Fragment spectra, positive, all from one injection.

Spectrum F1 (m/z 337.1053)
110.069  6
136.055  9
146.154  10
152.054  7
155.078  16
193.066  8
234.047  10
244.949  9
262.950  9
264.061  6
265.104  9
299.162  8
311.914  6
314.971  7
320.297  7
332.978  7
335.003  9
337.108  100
Not annotated. RT = 1.4 min

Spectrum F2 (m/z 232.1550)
85.028  46 "C4H5O2+"
144.103  4
173.082  13
232.155  100 "C11H22NO4+ precursor"
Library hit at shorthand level: CAR 4:0 | C11H21NO4 | [M+H]+. (acylcarnitine). RT = 1.4 min

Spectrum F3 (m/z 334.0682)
97.026  11
112.049  43 "C4H6N3O+"
136.062  100
137.065  10
152.995  11
164.999  14
190.995  13
200.039  15
204.138  8
206.123  9
209.076  8
230.979  9
239.082  9
277.995  8
283.168  8
285.692  12
314.067  8
331.076  12
Level 4: C15H13FN3O3S+. RT = 1.4 min

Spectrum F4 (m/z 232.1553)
85.029  21 "C4H5O2+"
144.102  2 "C7H14NO2+ loss of C4H8O2"
173.081  11 "C8H13O4+ loss of C3H9N"
232.155  100 "C11H22NO4+ precursor"
Lipid: CAR 4:0 (C11H21NO4, [M+H]+). Branching and the place of the chain on the backbone are not determined. RT = 1.5 min

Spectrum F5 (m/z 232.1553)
84.047  4
85.029  45 "C4H5O2+"
136.079  3
144.103  6 "C7H14NO2+ loss of C4H8O2"
145.105  2
146.054  2
164.987  3
173.082  11 "C8H13O4+ loss of C3H9N"
174.087  2
187.058  2
188.079  2
190.970  3
191.068  2
232.155  100 "C11H22NO4+ precursor"
acylcarnitine; CAR 4:0; C11H21NO4; [M+H]+. RT = 1.6 min

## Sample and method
Organism: Mus musculus
Instrument: Bruker impact HD (Q-TOF)
Time: embryonic day 17.5
Material: fetal liver
Dataset: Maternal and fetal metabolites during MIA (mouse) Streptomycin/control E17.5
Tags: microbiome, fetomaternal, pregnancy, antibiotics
